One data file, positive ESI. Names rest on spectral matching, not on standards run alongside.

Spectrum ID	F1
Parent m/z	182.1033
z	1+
82.0283: 2 [C4H4NO+]
97.9687: 4
113.9651: 2
118.9448: 2
122.0578: 6
131.9778: 4
136.9319: 2
137.0967: 2
138.0595: 3
140.0822: 57 [C6H10N3O+ (CH2N2 lost)]
140.1064: 2
141.0814: 5
141.9583: 3
146.0720: 2
165.0768: 44 [C7H9N4O+ (NH3 lost)]
166.0815: 4
168.0982: 2
182.1031: 100 [precursor]
//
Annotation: Likely formula C7H11N5O ([M+H]+, ion C7H12N5O+). Confidence 0.98. Eluted at 0.6 min.
Chance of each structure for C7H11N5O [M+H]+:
- 6-Methyltetrahydropterin, CC1CNc2[nH]c(N)nc(=O)c2N1: 0.32
- Cc1cnc(N=C(N)N)c(=O)n1C (in silico): 0.08
- other: 0.60

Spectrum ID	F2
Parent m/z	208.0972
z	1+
105.0342: 18 [C7H5O+]
111.0605: 12
119.0908: 9
120.0795: 59
162.0103: 8
162.0925: 100 [C10H12NO+ (CH2O2 lost)]
163.0962: 12
164.1141: 11
165.1158: 11
166.0863: 18 [C9H12NO2+ (C2H2O lost)]
169.0664: 9
174.9853: 7
176.0475: 9
186.9973: 10
190.0901: 12
191.0587: 7
202.9762: 7
208.0932: 9
//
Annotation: Likely formula C11H13NO3 ([M+H]+, ion C11H14NO3+). Confidence 0.94. Eluted at 2.4 min.
Chance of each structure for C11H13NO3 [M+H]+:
- N-acetylphenylalanine, CC(=O)NC(Cc1ccccc1)C(=O)O: 0.11
- other: 0.89

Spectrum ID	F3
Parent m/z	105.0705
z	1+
77.0380: 5 [C6H5+ (C2H4 lost)]
79.0553: 10 [C6H7+ (C2H2 lost)]
105.0691: 100 [precursor]
//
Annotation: Ion formula C8H9+; adduct and structure open. Confidence 1.00. Eluted at 3.3 min.
Chance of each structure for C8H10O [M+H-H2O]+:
- 1-Phenylethanol, CC(O)c1ccccc1: 0.14
- 3-methylbenzyl alcohol, Cc1cccc(CO)c1: 0.06
- 4-Methylbenzyl alcohol, Cc1ccc(CO)cc1: 0.04
- other: 0.76

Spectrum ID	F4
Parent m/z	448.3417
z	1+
128.0714: 13 [C6H10NO2+]
147.1138: 3
161.1324: 4 [C12H17+]
253.0704: 3
273.2191: 5
320.6993: 5
383.1537: 4
389.4115: 3
404.1989: 3
407.0493: 3
414.7460: 3
417.0853: 4
428.3148: 19
429.3235: 5
430.3300: 100 [C27H44NO3+ (H2O lost)]
431.3374: 29
432.3289: 4
448.3438: 41 [precursor]
//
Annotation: Ion formula C27H46NO4+; adduct and structure open. Likely class: Steroids and steroid derivatives. Confidence 1.00. Eluted at 3.5 min.

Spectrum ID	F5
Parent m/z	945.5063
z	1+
123.1162: 14 [C9H15+]
141.0182: 40 [C6H5O4+]
145.0485: 13 [C6H9O4+]
163.0608: 24 [C6H11O5+]
165.1283: 14 [C11H17O+]
203.1737: 14
205.1945: 17 [C15H25+]
246.2096: 15
339.0909: 17 [C12H19O11+]
421.3138: 14 [C22H45O7+]
421.3495: 100
422.3514: 24
439.3581: 63 [C30H47O2+]
440.3582: 36
597.3909: 14
667.9969: 14
783.4010: 14 [C36H63O18+]
945.5101: 87 [precursor]
//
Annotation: Likely formula C47H76O19 ([M+H]+, ion C47H77O19+). Confidence 0.97. Eluted at 3.6 min.
Chance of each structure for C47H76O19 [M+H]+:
- Kudzusaponin SA2, CC1(C)CC2C3=CCC4C5(C)CCC(OC6OC(C(=O)O)C(O)C(O)C6OC6OC(CO)C(O)C(O)C6O)C(C)(CO)C5CCC4(C)C3(C)CCC2(C)C(OC2OCC(O)C(O)C2O)C1O: 0.45
- CC1(C)CC2C3=CCC4C5(C)CCC(OC6OC(C(=O)O)C(O)C(O)C6OC6OC(CO)C(O)C(O)C6O)C(C)(CO)C5CCC4(C)C3(C)CCC2(C)C(O)C1OC1OCC(O)C(O)C1O: 0.25
- CC1(C)CC2C3=CCC4C5(C)CCC(OC6OC(C(=O)O)C(O)C(O)C6O)C(C)(CO)C5CCC4(C)C3(C)CCC2(C)C(OC2OCC(O)C(OC3OC(CO)C(O)C(O)C3O)C2O)C1O: 0.07
- other: 0.23

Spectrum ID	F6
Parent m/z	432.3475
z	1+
93.0660: 9
98.9866: 9
119.0865: 9 [C9H11+]
147.1181: 14 [C11H15+]
222.0772: 12
227.1157: 10
256.2314: 12
273.2093: 9
295.2298: 13
309.2216: 17
380.1506: 9
403.1640: 9
403.2082: 9
407.0522: 10
414.3374: 100 [C27H44NO2+ (H2O lost)]
415.3333: 11
426.7039: 10
432.3458: 37 [precursor]
//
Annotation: Ion formula C27H46NO3+; adduct and structure open. Confidence 0.95. Eluted at 4.0 min.

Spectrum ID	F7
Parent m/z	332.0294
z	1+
149.0590: 55 [C9H9O2+]
184.0757: 23 [C12H10NO+]
218.0372: 17
219.0410: 14 [C13H6F3+]
233.0648: 17
238.0470: 21 [C12H7F3NO+ (C2H3ClO2 lost)]
248.0085: 100
250.0119: 16
252.0649: 11 [C13H9F3NO+ (CHClO2 lost)]
253.0705: 20
260.0080: 15
268.0338: 39
270.0293: 15 [C13H8ClF3N+ (CH2O3 lost)]
286.0242: 11 [C13H8ClF3NO+ (CH2O2 lost)]
288.0402: 63 [C13H10ClF3NO+ (CO2 lost)]
294.0093: 20
314.0212: 12 [C14H8ClF3NO2+ (H2O lost)]
332.0300: 30 [precursor]
//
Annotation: Likely formula C14H9ClF3NO3 ([M+H]+, ion C14H10ClF3NO3+). Confidence 0.97. Eluted at 4.9 min.
Chance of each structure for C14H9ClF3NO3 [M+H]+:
- 8-hydroxyefavirenz, O=C1Nc2c(O)cc(Cl)cc2C(C#CC2CC2)(C(F)(F)F)O1: 0.21
- O=C1Nc2cc(O)c(Cl)cc2C(C#CC2CC2)(C(F)(F)F)O1: 0.09
- other: 0.70

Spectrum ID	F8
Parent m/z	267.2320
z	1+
81.0699: 41 [C6H9+]
82.0737: 7
83.0867: 11 [C6H11+]
93.0692: 15 [C7H9+]
95.0849: 53 [C7H11+]
107.0861: 10 [C8H11+]
109.1009: 44 [C8H13+]
121.1025: 12 [C9H13+]
123.1163: 24 [C9H15+]
133.1018: 8 [C10H13+]
135.1183: 42
137.1275: 7
149.1325: 25 [C11H17+]
171.1373: 7 [C10H19O2+ (C7H12 lost)]
185.1550: 12 [C11H21O2+ (C6H10 lost)]
231.2129: 8
249.2239: 38
267.2307: 100 [precursor]
//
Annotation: Ion formula C17H31O2+; adduct and structure open. Confidence 0.99. Eluted at 5.1 min.

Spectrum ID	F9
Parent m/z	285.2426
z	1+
79.0535: 21 [C6H7+]
81.0690: 87 [C6H9+]
83.0861: 14 [C6H11+]
93.0691: 40 [C7H9+]
95.0851: 100 [C7H11+]
97.1008: 10 [C7H13+]
107.0848: 27 [C8H11+]
109.1012: 70 [C8H13+]
111.0806: 10 [C7H11O+]
119.0843: 12 [C9H11+]
121.0971: 22
123.1156: 30
135.1178: 66 [C10H15+]
149.1319: 39 [C11H17+]
161.1319: 10
231.2158: 12
249.2239: 12
267.2308: 13 [C17H31O2+ (H2O lost)]
//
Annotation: Ion formula C17H33O3+; adduct and structure open. Confidence 0.99. Eluted at 5.1 min.

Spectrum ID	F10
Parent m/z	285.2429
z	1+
81.0696: 26 [C6H9+]
87.0437: 68 [C4H7O2+]
93.0700: 23 [C7H9+]
95.0856: 51 [C7H11+]
101.0555: 19
107.0836: 25
109.1024: 63 [C8H13+]
121.1015: 50 [C9H13+]
123.1166: 26 [C9H15+]
133.1039: 18
135.1168: 61 [C10H15+]
149.1330: 26 [C11H17+]
151.1505: 15
161.1320: 20
189.1631: 20 [C14H21+ (C3H12O3 lost)]
231.2090: 47 [C17H27+ (3 H2O lost)]
267.2313: 100 [C17H31O2+ (H2O lost)]
268.2347: 17
//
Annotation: Ion formula C17H33O3+; adduct and structure open. Confidence 1.00. Eluted at 5.5 min.

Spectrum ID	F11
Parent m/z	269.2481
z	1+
81.0697: 37 [C6H9+]
83.0857: 14 [C6H11+]
87.0442: 40 [C4H7O2+]
93.0696: 18 [C7H9+]
95.0854: 62 [C7H11+]
97.1006: 14 [C7H13+]
101.0602: 20 [C5H9O2+]
107.0861: 16 [C8H11+]
109.1009: 28 [C8H13+]
121.1009: 45 [C9H13+]
123.1169: 18 [C9H15+]
135.1175: 43 [C10H15+]
137.1319: 23 [C10H17+]
149.1344: 20
233.2260: 70 [C17H29+ (2 H2O lost)]
234.2301: 15
251.2349: 29
269.2486: 100 [precursor]
//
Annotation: Ion formula C17H33O2+; adduct and structure open. Confidence 1.00. Eluted at 5.7 min.

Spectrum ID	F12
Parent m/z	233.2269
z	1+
79.0540: 4 [C6H7+]
81.0704: 18 [C6H9+]
83.0866: 6 [C6H11+]
93.0691: 8 [C7H9+]
95.0855: 20 [C7H11+]
97.0979: 4
107.0854: 7 [C8H11+]
109.1007: 4 [C8H13+]
121.1013: 22 [C9H13+]
123.1162: 9 [C9H15+]
124.1192: 2
135.1178: 16 [C10H15+ (C7H14 lost)]
137.1320: 8 [C10H17+ (C7H12 lost)]
149.1313: 10 [C11H17+ (C6H12 lost)]
151.1474: 5 [C11H19+ (C6H10 lost)]
163.1505: 6
177.1636: 3 [C13H21+ (C4H8 lost)]
233.2271: 100 [precursor]
//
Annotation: Ion formula C17H29+; adduct and structure open. Confidence 1.00. Eluted at 5.7 min.
Chance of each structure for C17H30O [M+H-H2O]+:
- heptadeca-7,9,12-trien-6-ol, CCCCC=CCC=CC=CC(O)CCCCC: 0.07
- C=CCCCCCC(O)C=CC=CCCCCC (in silico): 0.04
- other: 0.89

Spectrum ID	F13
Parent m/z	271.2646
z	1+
81.0699: 91 [C6H9+]
83.0859: 97 [C6H11+]
84.0887: 8
93.0697: 8 [C7H9+]
95.0862: 100 [C7H11+]
97.1010: 91 [C7H13+]
98.1068: 13
109.1007: 55 [C8H13+]
111.1146: 27
123.1169: 55 [C9H15+]
137.1320: 47 [C10H17+]
144.1191: 9
179.1785: 15
211.0999: 9
235.2419: 23 [C17H31+ (2 H2O lost)]
236.2471: 10
253.2487: 18
254.2236: 9
//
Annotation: Ion formula C17H35O2+; adduct and structure open. Confidence 1.00. Eluted at 6.1 min.

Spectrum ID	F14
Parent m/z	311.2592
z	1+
81.0698: 100 [C6H9+]
83.0849: 50 [C6H11+]
95.0866: 66 [C7H11+]
97.1017: 32 [C7H13+]
109.1018: 95 [C8H13+]
121.1020: 36 [C9H13+]
123.1162: 17 [C9H15+]
135.1172: 32 [C10H15+]
137.1336: 17 [C10H17+]
149.0597: 22
149.1325: 27 [C11H17+]
163.1474: 16 [C12H19+]
165.1647: 13 [C12H21+]
177.1632: 13 [C13H21+]
233.2210: 33
251.2380: 21 [C17H31O+ (C2H4O2 lost)]
252.2418: 12
311.2577: 57 [precursor]
//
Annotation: Ion formula C19H35O3+; adduct and structure open. Likely class: Fatty Acyls. Confidence 1.00. Eluted at 6.1 min.

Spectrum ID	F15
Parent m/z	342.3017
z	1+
105.0352: 3
121.1001: 3 [C9H13+]
131.0478: 2
163.0764: 9
247.2458: 5
252.2689: 12 [C17H34N+ (C3H6O3 lost)]
264.2702: 100 [C18H34N+ (C2H6O3 lost)]
265.2717: 25
266.2778: 3
282.2799: 7 [C18H36NO+ (C2H4O2 lost)]
283.2832: 3
294.2828: 9
306.2810: 27 [C20H36NO+ (2 H2O lost)]
307.2856: 10
324.2915: 28 [C20H38NO2+ (H2O lost)]
325.2961: 11
//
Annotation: Tentative: Cer 18:1;O2/2:0 (C20H39NO3, [M+H]+). Double-bond positions are not determined. Compound class: ceramide. Eluted at 6.2 min.

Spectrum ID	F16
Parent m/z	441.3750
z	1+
95.0855: 22 [C7H11+]
109.1028: 14
111.0812: 16 [C7H11O+]
119.0847: 16 [C9H11+]
121.1014: 14 [C9H13+]
135.1180: 25 [C10H15+]
161.1327: 16 [C12H17+]
175.1489: 22 [C13H19+]
177.1630: 15 [C13H21+]
193.1586: 14 [C13H21O+]
203.1812: 24 [C15H23+]
215.1799: 15 [C16H23+]
219.1759: 15 [C15H23O+]
221.1922: 29
229.1999: 20
423.3645: 51 [C30H47O+ (H2O lost)]
424.3719: 20
441.3758: 100 [precursor]
//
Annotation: Ion formula C30H49O2+; adduct and structure open. Likely class: Prenol lipids. Confidence 1.00. Eluted at 6.5 min.

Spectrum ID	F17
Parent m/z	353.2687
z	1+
90.9754: 4
95.0870: 5
97.0996: 5
111.1172: 6 [C8H15+]
123.1178: 8 [C9H15+]
125.0948: 4
135.1169: 4 [C10H15+]
149.1348: 6
161.1452: 4
175.1521: 5
193.1595: 4 [C13H21O+]
205.2084: 4
207.8889: 4
245.2280: 16 [C18H29+]
255.1091: 4
263.2391: 46 [C18H31O+ (C3H6O3 lost)]
337.2773: 9
353.2676: 100 [precursor]
//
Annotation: Ion formula C21H37O4+; adduct and structure open. Likely class: Fatty Acyls. Confidence 0.98. Eluted at 6.8 min.

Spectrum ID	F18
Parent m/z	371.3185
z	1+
81.0698: 11 [C6H9+]
83.0857: 10 [C6H11+]
85.1007: 9 [C6H13+]
89.0615: 17
95.0853: 6 [C7H11+]
97.1023: 10 [C7H13+]
121.1012: 8 [C9H13+]
125.0965: 6 [C8H13O+]
135.1182: 11 [C10H15+]
149.1342: 8
163.1509: 11
171.1419: 7
227.2035: 8
247.2451: 25
265.2545: 100 [C18H33O+]
266.2598: 15
283.2664: 33
335.2919: 10
//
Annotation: Likely formula C22H42O4 ([M+H]+, ion C22H43O4+). Likely class: Fatty Acyls. Confidence 0.98. Eluted at 7.7 min.
Chance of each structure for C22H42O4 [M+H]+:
- 12-butanoyloxyoctadecanoic acid, CCCCCCC(CCCCCCCCCCC(=O)O)OC(=O)CCC: 0.09
- 9-butanoyloxyoctadecanoic acid, CCCCCCCCCC(CCCCCCCC(=O)O)OC(=O)CCC: 0.06
- other: 0.85

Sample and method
Sample origin: Homo sapiens
Acquired on: impact
Clinical group: healthy
Material: feces
Extract: ethanol-water (9:1)
Time: day 24
Method: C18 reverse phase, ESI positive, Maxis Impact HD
Title: Malawi Legume Study
Accession: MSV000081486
